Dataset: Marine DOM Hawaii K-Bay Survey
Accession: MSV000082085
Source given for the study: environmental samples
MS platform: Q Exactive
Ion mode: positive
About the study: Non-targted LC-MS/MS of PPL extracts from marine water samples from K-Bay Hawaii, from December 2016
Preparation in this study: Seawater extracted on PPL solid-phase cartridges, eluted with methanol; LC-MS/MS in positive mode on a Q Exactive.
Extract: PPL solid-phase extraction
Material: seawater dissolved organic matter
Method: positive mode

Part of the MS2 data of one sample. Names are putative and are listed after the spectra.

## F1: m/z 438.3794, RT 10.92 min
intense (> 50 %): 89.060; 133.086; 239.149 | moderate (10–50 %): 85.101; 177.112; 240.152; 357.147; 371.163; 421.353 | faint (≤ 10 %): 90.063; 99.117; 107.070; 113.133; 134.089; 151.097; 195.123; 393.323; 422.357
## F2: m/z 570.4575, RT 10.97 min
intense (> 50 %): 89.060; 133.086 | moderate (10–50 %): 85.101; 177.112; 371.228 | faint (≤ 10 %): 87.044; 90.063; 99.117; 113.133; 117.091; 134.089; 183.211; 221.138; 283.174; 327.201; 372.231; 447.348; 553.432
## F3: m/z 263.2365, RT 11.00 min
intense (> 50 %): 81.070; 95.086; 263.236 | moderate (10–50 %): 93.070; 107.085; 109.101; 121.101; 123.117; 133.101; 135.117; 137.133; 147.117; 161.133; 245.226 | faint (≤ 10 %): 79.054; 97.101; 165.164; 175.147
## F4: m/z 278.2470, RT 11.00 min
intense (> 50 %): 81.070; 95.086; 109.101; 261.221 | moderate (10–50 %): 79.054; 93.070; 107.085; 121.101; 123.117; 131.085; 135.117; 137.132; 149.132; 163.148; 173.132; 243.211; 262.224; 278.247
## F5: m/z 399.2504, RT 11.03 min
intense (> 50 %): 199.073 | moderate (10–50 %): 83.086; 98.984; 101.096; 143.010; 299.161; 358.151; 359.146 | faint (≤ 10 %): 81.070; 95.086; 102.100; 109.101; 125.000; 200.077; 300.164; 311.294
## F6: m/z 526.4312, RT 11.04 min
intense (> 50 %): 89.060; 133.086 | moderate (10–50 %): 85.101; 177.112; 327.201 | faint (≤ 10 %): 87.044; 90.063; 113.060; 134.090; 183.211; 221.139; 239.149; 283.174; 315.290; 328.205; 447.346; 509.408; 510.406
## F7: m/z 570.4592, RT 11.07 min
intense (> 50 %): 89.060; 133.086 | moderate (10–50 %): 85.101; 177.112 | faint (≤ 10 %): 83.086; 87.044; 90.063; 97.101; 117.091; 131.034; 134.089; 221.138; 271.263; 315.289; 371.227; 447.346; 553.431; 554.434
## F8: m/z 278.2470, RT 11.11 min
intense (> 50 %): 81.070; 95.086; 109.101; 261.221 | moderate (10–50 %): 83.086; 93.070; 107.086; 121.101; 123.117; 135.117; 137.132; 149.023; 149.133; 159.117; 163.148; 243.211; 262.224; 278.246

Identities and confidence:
F1 (438.3794): C23H52NO6+; most likely C23H48O6 as [M+NH4]+. No structure assigned. Class: Organooxygen compounds.
Structure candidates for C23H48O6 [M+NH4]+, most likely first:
2-[2-[2-[2-(2-tridecoxyethoxy)ethoxy]ethoxy]ethoxy]ethanol, CCCCCCCCCCCCCOCCOCCOCCOCCOCCO: 30%
other: 70%
Annotated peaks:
85.101: C6H13+
151.097: C6H15O4+
195.123: C8H19O5+
239.149: C10H23O6+ loss of C13H29N
421.353: C23H49O6+ loss of NH3
F2 (570.4575): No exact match. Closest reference: Polidocanol, CCCCCCCCCCCCOCCOCCOCCOCCOCCOCCOCCOCCOCCO ([M+NH4]+ 600.4681), shifted by -30.0106 (-CH2O). Ion C29H64NO9+, neutral C29H60O9. Treat the relationship as a lead only.
Annotated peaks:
85.101: C6H13+
87.044: C4H7O2+
89.060: C4H9O2+
99.117: C7H15+
113.133: C8H17+
117.091: C6H13O2+
133.086: C6H13O3+
177.112: C8H17O4+
183.211: C13H27+
221.138: C10H21O5+
283.174: C12H27O7+
327.201: C14H31O8+
371.228: C16H35O9+ loss of C13H29N
553.432: C29H61O9+ loss of NH3
F3 (263.2365): The ion is C18H31O+. Class: Fatty Acyls.
Annotated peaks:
79.054: C6H7+ loss of C12H24O
81.070: C6H9+ loss of C12H22O
93.070: C7H9+ loss of C11H22O
95.086: C7H11+ loss of C11H20O
97.101: C7H13+ loss of C11H18O
107.085: C8H11+ loss of C10H20O
109.101: C8H13+ loss of C10H18O
121.101: C9H13+ loss of C9H18O
123.117: C9H15+ loss of C9H16O
133.101: C10H13+ loss of C8H18O
135.117: C10H15+ loss of C8H16O
137.133: C10H17+ loss of C8H14O
147.117: C11H15+ loss of C7H16O
161.133: C12H17+ loss of C6H14O
165.164: C12H21+ loss of C6H10O
175.147: C13H19+ loss of C5H12O
245.226: C18H29+ loss of H2O
263.236: C18H31O+ (precursor)
F4 (278.2470): The ion is C18H32NO+.
Annotated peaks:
79.054: C6H7+ loss of C12H25NO
81.070: C6H9+ loss of C12H23NO
93.070: C7H9+ loss of C11H23NO
95.086: C7H11+ loss of C11H21NO
107.085: C8H11+ loss of C10H21NO
109.101: C8H13+ loss of C10H19NO
121.101: C9H13+ loss of C9H19NO
123.117: C9H15+ loss of C9H17NO
131.085: C10H11+ loss of C8H21NO
135.117: C10H15+ loss of C8H17NO
137.132: C10H17+ loss of C8H15NO
149.132: C11H17+ loss of C7H15NO
163.148: C12H19+ loss of C6H13NO
243.211: C18H27+ loss of H2O + NH3
261.221: C18H29O+ loss of NH3
278.247: C18H32NO+ (precursor)
F5 (399.2504): Tentative: Tri(butoxyethyl)phosphate (C18H39O7P, [M+H]+), C(COP(=O)(OCCOCCCC)OCCOCCCC)OCCCC, or a close isomer. Class: Organic acids and derivatives > Organic phosphoric acids and derivatives.
Annotated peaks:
83.086: C6H11+
98.984: H4O4P+
101.096: C6H13O+
125.000: C2H6O4P+
143.010: C2H8O5P+
199.073: C6H16O5P+
299.161: C12H28O6P+ loss of C6H12O
F6 (526.4312): C27H60NO8+; most likely C27H56O8 as [M+NH4]+. No structure assigned.
Structure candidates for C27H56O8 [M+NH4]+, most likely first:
CCCCCCCCCCCCCOCCOCCOCCOCCOCCOCCOCCO: 19%
CCCCCCCCCCCC(C)OCCOCCOCCOCCOCCOCCOCCO (in silico): 10%
other: 71%
Annotated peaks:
85.101: C6H13+
87.044: C4H7O2+
239.149: C10H23O6+
283.174: C12H27O7+
327.201: C14H31O8+ loss of C13H29N
509.408: C27H57O8+ loss of NH3
F7 (570.4592): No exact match. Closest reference: Polidocanol, CCCCCCCCCCCCOCCOCCOCCOCCOCCOCCOCCOCCOCCO ([M+NH4]+ 600.4681), shifted by -30.0106 (-CH2O). That gives C29H60O9 ([M+NH4]+). The formula is firmer than the structure.
Annotated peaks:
83.086: C6H11+
85.101: C6H13+
87.044: C4H7O2+
89.060: C4H9O2+
97.101: C7H13+
117.091: C6H13O2+
133.086: C6H13O3+
177.112: C8H17O4+
221.138: C10H21O5+
271.263: C17H35O2+
371.227: C16H35O9+ loss of C13H29N
553.431: C29H61O9+ loss of NH3
F8 (278.2470): The ion is C18H32NO+. (p = 0.96).
Annotated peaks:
81.070: C6H9+ loss of C12H23NO
83.086: C6H11+ loss of C12H21NO
93.070: C7H9+ loss of C11H23NO
95.086: C7H11+ loss of C11H21NO
107.086: C8H11+ loss of C10H21NO
109.101: C8H13+ loss of C10H19NO
121.101: C9H13+ loss of C9H19NO
123.117: C9H15+ loss of C9H17NO
135.117: C10H15+ loss of C8H17NO
137.132: C10H17+ loss of C8H15NO
149.133: C11H17+ loss of C7H15NO
163.148: C12H19+ loss of C6H13NO
243.211: C18H27+ loss of H2O + NH3
261.221: C18H29O+ loss of NH3
278.246: C18H32NO+ (precursor)
